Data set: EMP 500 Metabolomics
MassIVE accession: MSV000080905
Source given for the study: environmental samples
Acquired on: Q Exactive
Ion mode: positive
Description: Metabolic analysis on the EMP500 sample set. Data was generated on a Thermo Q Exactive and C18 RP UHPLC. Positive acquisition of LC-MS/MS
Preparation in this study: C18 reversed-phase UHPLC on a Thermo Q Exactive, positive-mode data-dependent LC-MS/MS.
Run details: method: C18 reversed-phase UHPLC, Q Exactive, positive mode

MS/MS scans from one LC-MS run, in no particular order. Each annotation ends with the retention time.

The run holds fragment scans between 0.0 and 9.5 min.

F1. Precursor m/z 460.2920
443.2657 <100> = C23H39O8+
429.2379 <7>
403.2043 <23>
347.1421 <12>
291.0817 <7>
229.1446 <11> = C12H21O4+
211.1346 <9>
211.0967 <15> = C11H15O4+
147.0653 <25> = C6H11O4+
141.0912 <9> = C8H13O2+
129.0552 <35> = C6H9O3+
119.0857 <13> = C9H11+
111.0446 <29> = C6H7O2+
101.0601 <11> = C5H9O2+
83.0860 <11> = C6H11+
80.9482 <13>
69.0704 <6> = C5H9+
Annotation: Likely formula C23H38O8 ([M+NH4]+, ion C23H42NO8+). Confidence 0.92. Retention time: 4.4 min.
Candidates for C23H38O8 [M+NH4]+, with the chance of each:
  26% CC1(C)COC(=O)CCCCC(=O)OCCCCCCOC(=O)CCCCC(=O)OC1
  12% CC1(C)CCOC(=O)CCCCC(=O)OCC(C)(C)COC(=O)CCCCC(=O)OC1 (in silico)
  62% other

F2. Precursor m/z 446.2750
430.2527 <13>
429.2489 <100> = C22H37O8+
301.2000 <6> = C16H29O5+
283.1904 <5> = C16H27O4+
215.1282 <76> = C11H19O4+
197.1169 <8> = C11H17O3+
179.1066 <5> = C11H15O2+
147.0652 <16> = C6H11O4+
129.0547 <32> = C6H9O3+
111.0442 <34> = C6H7O2+
101.0598 <14> = C5H9O2+
83.0493 <4> = C5H7O+
69.0702 <22> = C5H9+
Annotation: The ion is C22H40NO8+. Confidence 1.00. Retention time: 4.3 min.

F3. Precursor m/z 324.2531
324.2535 <89> = precursor
307.1698 <11>
307.1355 <9>
306.2431 <26> = C19H32NO2+
305.2117 <7>
279.1762 <39>
278.2482 <27> = C18H32NO+
278.2201 <10>
277.2166 <23> = C18H29O2+
250.1810 <43> = C15H24NO2+
221.0938 <6>
196.0758 <20>
195.1382 <25> = C12H19O2+
173.1335 <6> = C13H17+
164.9209 <6>
151.1478 <6> = C11H19+
135.0806 <11> = C9H11O+
123.1173 <22> = C9H15+
121.1014 <7> = C9H13+
119.0857 <8> = C9H11+
109.1010 <36> = C8H13+
107.0857 <7> = C8H11+
95.0857 <10> = C7H11+
88.1123 <100> = C5H14N+
81.0700 <8> = C6H9+
80.9481 <43>
59.0612 <6>
57.0704 <25> = C4H9+
Annotation: The ion is C19H34NO3+. Confidence 1.00. Retention time: 4.1 min.

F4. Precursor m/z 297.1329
297.1332 <4> = precursor
279.1372 <3>
253.1624 <5>
251.1466 <4>
134.0685 <6>
133.0649 <100> = C9H9O+
69.0337 <3>
Annotation: Likely formula C15H20O6 ([M+H]+, ion C15H21O6+). Confidence 0.91. Retention time: 3.6 min.

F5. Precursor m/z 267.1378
267.1384 <100> = precursor
252.1135 <6> = C17H16O2+•
250.1287 <2>
249.1853 <5>
249.1277 <21> = C18H17O+
249.0944 <2>
249.0732 <6>
239.1437 <7> = C17H19O+
239.1070 <13> = C16H15O2+
238.0997 <10> = C16H14O2+•
226.1235 <4>
225.0917 <13> = C15H13O2+
222.1860 <3>
221.1914 <4>
221.1333 <8> = C17H17+
221.0965 <7> = C16H13O+
211.0764 <8> = C14H11O2+
207.0816 <6> = C15H11O+
203.1808 <3>
162.0916 <2>
159.0807 <10> = C11H11O+
135.0809 <5> = C9H11O+
121.0650 <20> = C8H9O+
119.0495 <8> = C8H7O+
109.1014 <5> = C8H13+
107.0492 <13> = C7H7O+
95.0854 <3> = C7H11+
69.0701 <8> = C5H9+
Annotation: The ion is C18H19O2+. Confidence 1.00. Retention time: 3.6 min.

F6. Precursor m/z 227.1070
227.1058 <100> = precursor
212.0817 <6>
209.0965 <88> = C15H13O+
191.1803 <6>
186.1848 <25>
181.9517 <8>
181.1014 <13> = C14H13+
163.9406 <13>
162.0074 <5>
159.0080 <5>
135.1172 <10>
124.8286 <5>
121.1012 <10>
109.1011 <8>
99.0811 <5>
97.1011 <8>
95.0856 <10> = C7H11+
93.0698 <7> = C7H9+
91.0542 <9> = C7H7+
84.9600 <8>
83.0857 <10>
81.0699 <12> = C6H9+
71.0855 <5>
69.0702 <6> = C5H9+
60.0257 <4>
57.0704 <10> = C4H9+
Annotation: The ion is C15H15O2+. Confidence 0.98. Retention time: 4.0 min.

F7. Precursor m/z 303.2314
303.2282 <43>
293.3423 <4>
286.2244 <7>
285.2205 <100> = C20H29O+
267.2108 <38> = C20H27+
259.2086 <4>
257.2269 <23> = C19H29+
229.1053 <4>
215.0885 <4>
212.2380 <16>
211.1481 <6>
197.1338 <4>
175.0586 <4>
161.1329 <9> = C12H17+
149.1326 <4> = C11H17+
123.9302 <4>
123.1170 <4> = C9H15+
119.0859 <8> = C9H11+
109.1015 <6> = C8H13+
105.0701 <7> = C8H9+
101.0709 <15>
97.1013 <5> = C7H13+
95.0857 <4> = C7H11+
91.0543 <34> = C7H7+
81.0699 <8> = C6H9+
69.0702 <5> = C5H9+
58.0656 <9>
57.0704 <4> = C4H9+
Annotation: The ion is C20H31O2+. Confidence 1.00. Retention time: 4.6 min.

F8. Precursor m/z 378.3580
361.3333 <5> = C21H45O4+
354.7294 <3>
339.8479 <3>
299.8155 <3>
171.1327 <3>
156.1382 <3>
151.0966 <81> = C6H15O4+
133.0859 <30>
107.0703 <4>
89.0598 <100>
85.1015 <20> = C6H13+
82.9452 <3>
81.0708 <2>
80.9481 <15>
73.0286 <26> = C3H5O2+
71.0859 <28> = C5H11+
64.9773 <3>
57.0704 <35> = C4H9+
Annotation: Likely formula C21H44O4 ([M+NH4]+, ion C21H48NO4+). Confidence 0.94. Retention time: 5.7 min.
Candidates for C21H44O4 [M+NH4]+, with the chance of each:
  55% 2-[2-(2-pentadecoxyethoxy)ethoxy]ethanol, CCCCCCCCCCCCCCCOCCOCCOCCO
  45% other

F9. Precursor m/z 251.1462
251.1466 <100> = precursor
237.1165 <1>
236.1211 <2>
233.1351 <1>
223.1136 <3>
222.1043 <2>
210.0916 <3>
209.0974 <3>
208.2067 <2>
205.1048 <2> = C13H17S+
201.1650 <2> = C15H21+
195.0829 <1>
192.0923 <1>
191.0892 <31> = C12H15S+
189.0733 <2> = C12H13S+
179.0890 <2> = C11H15S+
177.0736 <16> = C11H13S+
163.0579 <25> = C10H11S+
162.0503 <2>
159.1170 <3> = C12H15+
158.1093 <5> = C12H14+•
151.0582 <1>
150.0461 <1>
149.0422 <26> = C9H9S+
145.1012 <2> = C11H13+
144.0934 <1>
80.9481 <2>
57.0704 <2> = C4H9+
Annotation: The ion is C15H23OS+. Confidence 0.91. Retention time: 3.7 min.

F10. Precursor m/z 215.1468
215.1467 <100> = precursor
165.1641 <8> = C12H21+
163.1486 <1> = C12H19+
159.0829 <1>
139.1484 <1> = C10H19+
125.1327 <2> = C9H17+
123.1169 <5> = C9H15+
121.1017 <1> = C9H13+
119.0528 <1> = C5H11OS+
111.1171 <1> = C8H15+
110.1046 <1>
109.1014 <21> = C8H13+
107.0856 <1> = C8H11+
105.0370 <3> = C4H9OS+
97.1013 <4> = C7H13+
95.0857 <15> = C7H11+
91.0214 <9> = C3H7OS+
83.0858 <10> = C6H11+
81.0702 <7> = C6H9+
77.0059 <11> = C2H5OS+
73.0111 <2> = C3H5S+
71.0857 <1>
69.0703 <5> = C5H9+
67.0547 <2> = C5H7+
62.9904 <2> = CH3OS+
58.9956 <1>
57.0704 <2> = C4H9+
55.0548 <1> = C4H7+
Annotation: Likely formula C12H22OS ([M+H]+, ion C12H23OS+). Confidence 0.91. Retention time: 3.3 min.

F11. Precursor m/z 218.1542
218.1543 <100> = precursor
203.1437 <2>
203.1300 <2> = C13H17NO+•
202.1236 <1> = C13H16NO+
163.1118 <5> = C11H15O+
161.1324 <1> = C12H17+
153.9368 <3>
135.9267 <1>
135.0806 <1> = C9H11O+
128.9510 <1>
121.0649 <1> = C8H9O+
119.0856 <1> = C9H11+
57.0704 <10> = C4H9+
Annotation: The ion is C14H20NO+. Confidence 0.98. Retention time: 4.5 min.

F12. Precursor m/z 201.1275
201.1280 <100> = precursor
186.0500 <1>
173.0964 <13> = C12H13O+
160.0874 <4>
160.0746 <2>
160.0623 <1>
159.0806 <23> = C11H11O+
155.9742 <2>
153.9755 <1>
151.1483 <4>
147.0802 <1> = C10H11O+
146.9612 <2>
145.0650 <7> = C10H9O+
135.9454 <2>
132.9703 <1>
128.9505 <2>
128.1436 <6>
121.0647 <6> = C8H9O+
117.9546 <1>
109.1006 <1> = C8H13+
95.0855 <5> = C7H11+
82.9451 <2>
81.0701 <2> = C6H9+
80.9481 <1>
77.0060 <4>
76.9283 <5>
69.0704 <1> = C5H9+
57.0704 <1> = C4H9+
Annotation: The ion is C14H17O+. Confidence 0.98. Retention time: 3.8 min.

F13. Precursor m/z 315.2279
301.1202 <3>
297.1847 <5>
292.1284 <3>
270.1956 <16>
269.1934 <30>
257.1938 <3>
256.1910 <38> = C14H26NO3+
238.1805 <5> = C14H24NO2+
211.1700 <8> = C13H23O2+
200.1284 <56> = C10H18NO3+
183.1194 <5>
182.1178 <100> = C10H16NO2+
164.1071 <23> = C10H14NO+
157.1014 <3>
155.1069 <27> = C9H15O2+
149.0600 <33> = C9H9O2+
147.1177 <3>
137.0966 <13> = C9H13O+
136.1122 <36> = C9H14N+
123.1171 <13> = C9H15+
121.1009 <5> = C9H13+
119.0860 <4> = C9H11+
109.1016 <13> = C8H13+
102.0916 <14> = C5H12NO+
95.0857 <8> = C7H11+
81.0703 <8> = C6H9+
80.9481 <8>
59.0610 <11> = C2H7N2+
Annotation: The ion is C16H31N2O4+. Confidence 1.00. Retention time: 4.1 min.

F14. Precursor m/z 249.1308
249.1307 <100> = precursor
234.1037 <1>
232.1285 <5> = C15H20S+•
231.1205 <4> = C15H19S+
217.1047 <1> = C14H17S+
216.0967 <2>
207.0829 <3>
203.0892 <5> = C13H15S+
202.0817 <1>
199.1481 <7> = C15H19+
198.1407 <2> = C15H18+•
193.0685 <3> = C11H13OS+
190.0785 <2>
189.0736 <21> = C12H13S+
176.0618 <1>
175.0580 <13> = C11H11S+
163.0583 <2> = C10H11S+
162.0427 <2>
161.0423 <6> = C10H9S+
157.1015 <3> = C12H13+
151.0580 <1> = C9H11S+
149.0424 <1> = C9H9S+
147.0263 <1> = C9H7S+
145.1013 <1> = C11H13+
143.0860 <2> = C11H11+
137.0422 <1> = C8H9S+
83.0858 <1> = C6H11+
69.0703 <2> = C5H9+
Annotation: The ion is C15H21OS+. Confidence 0.99. Retention time: 3.6 min.

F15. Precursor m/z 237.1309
237.1306 <100> = precursor
223.0987 <2>
222.1047 <5>
220.1287 <2>
219.1201 <4> = C14H19S+
209.0974 <1>
208.0896 <1>
204.0961 <2>
195.0820 <2>
191.0891 <18> = C12H15S+
190.0814 <6> = C12H14S+•
187.1480 <4> = C14H19+
186.1405 <6> = C14H18+•
181.0683 <2> = C10H13OS+
179.0895 <1>
178.0770 <3>
177.0735 <42> = C11H13S+
176.0651 <1>
175.0577 <2> = C11H11S+
165.0736 <2> = C10H13S+
163.0579 <15> = C10H11S+
162.0502 <3>
157.1015 <2>
149.0422 <15> = C9H9S+
145.1015 <3> = C11H13+
144.0936 <2>
135.0266 <1>
119.0857 <2> = C9H11+
Annotation: The ion is C14H21OS+. Confidence 0.99. Retention time: 3.5 min.

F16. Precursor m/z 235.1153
235.1154 <100> = precursor
218.1124 <7> = C14H18S+•
217.1048 <7> = C14H17S+
207.0825 <1>
203.0891 <1> = C13H15S+
203.0706 <1>
202.0813 <4> = C13H14S+•
193.0685 <4> = C11H13OS+
189.0735 <11> = C12H13S+
188.0661 <1>
185.1327 <6> = C14H17+
184.1250 <3>
179.0530 <2> = C10H11OS+
177.0739 <1> = C11H13S+
176.0645 <2>
175.1120 <1>
175.0579 <28> = C11H11S+
163.0573 <1>
162.0476 <1>
161.0423 <14> = C10H9S+
157.1014 <1>
149.0426 <2> = C9H9S+
147.0267 <2> = C9H7S+
143.0862 <2> = C11H11+
142.0780 <1>
137.0420 <1>
129.0697 <1>
69.0703 <2> = C5H9+
Annotation: The ion is C14H19OS+. Confidence 0.99. Retention time: 3.3 min.

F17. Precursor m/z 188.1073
188.1068 <100> = precursor
173.0816 <1>
170.0965 <9> = C12H12N+
160.0853 <1>
159.0801 <4> = C11H11O+
147.0811 <1> = C10H11O+
146.0717 <1>
145.1008 <1> = C11H13+
145.0652 <1> = C10H9O+
143.0853 <4> = C11H11+
137.1322 <3>
121.0647 <1> = C8H9O+
116.0019 <1>
97.9911 <1>
95.0853 <1> = C7H11+
93.0703 <1> = C7H9+
88.0215 <2>
87.0265 <1>
83.0855 <3> = C6H11+
81.0700 <3> = C6H9+
77.0060 <1>
69.0701 <1> = C5H9+
68.8868 <1>
66.0119 <1>
62.9901 <1>
57.0705 <1> = C4H9+
56.9652 <3>
Annotation: Likely formula C12H13NO ([M+H]+, ion C12H14NO+). Confidence 0.83. Retention time: 3.4 min.

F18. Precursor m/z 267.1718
211.1330 <5>
211.1099 <3>
155.0701 <2>
155.0469 <9> = C4H12O4P+
121.0648 <3>
116.9947 <2>
98.9842 <100> = H4O4P+
80.9479 <3>
57.0704 <3>
Annotation: [M+H]+ of C12H27O4P: Tributyl phosphate, CCCCOP(=O)(OCCCC)OCCCC. Confidence 0.92. Retention time: 4.3 min.
Candidates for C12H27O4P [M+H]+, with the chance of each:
  92% Tributyl phosphate, CCCCOP(=O)(OCCCC)OCCCC
  8% other

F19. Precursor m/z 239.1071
239.1069 <100> = precursor
224.0836 <9> = C15H12O2+•
222.1004 <1>
221.1542 <1>
221.0967 <18> = C16H13O+
211.1124 <4> = C15H15O+
211.0752 <1> = C14H11O2+
206.0731 <5> = C15H10O+•
196.0878 <1>
194.1050 <1>
193.1016 <11> = C15H13+
179.0527 <1>
178.0780 <4> = C14H10+•
175.1485 <1>
169.0319 <2>
165.0368 <1>
145.0648 <1> = C10H9O+
119.0859 <1>
107.0492 <1> = C7H7O+
89.0600 <3>
57.0704 <1>
Annotation: The ion is C16H15O2+. Confidence 1.00. Retention time: 3.2 min.
